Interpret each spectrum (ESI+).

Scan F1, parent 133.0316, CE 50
[44.9792:32][CHS+ loss of C4H8O2]  [46.9951:7][CH3S+ loss of C4H6O2]  [53.0386:9][C4H5+ loss of CH4O2S]  [57.0334:9][C3H5O+ loss of C2H4OS]  [58.9950:10][C2H3S+ loss of C3H6O2]  [61.0106:98][C2H5S+ loss of C3H4O2]  [69.0528:11]  [74.9896:5][C2H3OS+ loss of C3H6O]  [77.0056:7][C2H5OS+ loss of C3H4O]  [85.0110:8][C4H5S+ loss of CH4O2]  [85.0286:9][C4H5O2+ loss of CH4S]  [86.0601:6]  [86.0965:10]  [87.0263:100][C4H7S+ loss of CH2O2]  [87.0631:23]  [87.0996:43]  [105.0003:7][C3H5O2S+ loss of C2H4]  [133.0318:41][C5H9O2S+ precursor]
Annotation: Ion formula C5H9O2S+; adduct and structure open. May be an in-source fragment. (p = 1.00). Retention time: 523 s.

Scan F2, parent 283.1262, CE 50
[69.8934:7]  [83.0619:8]  [136.0760:23][C8H10NO+ loss of C3H10NNaO4]  [152.0317:52][C5H7NNaO3+ loss of C6H13NO2]  [170.0424:100][C5H9NNaO4+ loss of C6H11NO]  [283.1265:74][C11H20N2NaO5+ precursor]
Annotation: Ion C11H20N2NaO5+, likely [M+Na]+ of C11H20N2O5; structure open. Likely class: Carboxylic acids and derivatives. (p = 0.99). Retention time: 523 s.
Chance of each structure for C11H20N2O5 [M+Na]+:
Leu-Glu, CC(C)CC(N)C(=O)NC(CCC(=O)O)C(=O)O (0.08)
Isoleucylglutamate, CCC(C)C(N)C(=O)NC(CCC(=O)O)C(=O)O (0.03)
not listed (0.89)

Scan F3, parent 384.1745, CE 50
[52.0536:19]  [70.0650:100][C4H8N+]  [84.0805:61][C5H10N+]  [104.0297:18]  [125.0712:67][C6H9N2O+]  [162.9862:20]  [170.0425:38][C5H9NNaO4+]  [209.1287:74][C11H17N2O2+ loss of C4H10NNaO5]  [255.1306:30][C10H20N2NaO4+ loss of C5H7NO3]  [296.1590:33]  [340.1477:54][C13H23N3NaO6+ loss of C2H4O]  [384.1761:58][C15H27N3NaO7+ precursor]
Annotation: Ion C15H27N3NaO7+, likely [M+Na]+ of C15H27N3O7; structure open. (p = 0.94). Retention time: 522 s.

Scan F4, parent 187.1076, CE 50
[70.0650:100][C4H8N+ loss of C4H7NO3]  [187.1077:4][C8H15N2O3+ precursor]
Annotation: Ion formula C8H15N2O3+; adduct and structure open. (p = 1.00). Retention time: 523 s.
Chance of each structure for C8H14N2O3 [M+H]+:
Alanyl-proline, CC(N)C(=O)N1CCCC1C(=O)O (0.15)
Methyl prolylglycinate, COC(=O)CNC(=O)C1CCCN1 (0.08)
not listed (0.77)

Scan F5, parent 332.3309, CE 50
[58.0651:35][C3H8N+]  [86.0964:5][C5H12N+]  [91.0542:100][C7H7+]  [240.2689:21][C16H34N+ loss of C7H8]  [332.3315:34][C23H42N+ precursor]
Annotation: Ion formula C23H42N+; adduct and structure open. Likely class: Benzene and substituted derivatives. (p = 1.00). Retention time: 523 s.

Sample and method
Sample origin: Escherichia coli
MS platform: Thermo Orbitrap Exploris 240
Material: culture supernatant
Strain: clinical isolate
Time: 0 h
Dose: 4x MIC
Data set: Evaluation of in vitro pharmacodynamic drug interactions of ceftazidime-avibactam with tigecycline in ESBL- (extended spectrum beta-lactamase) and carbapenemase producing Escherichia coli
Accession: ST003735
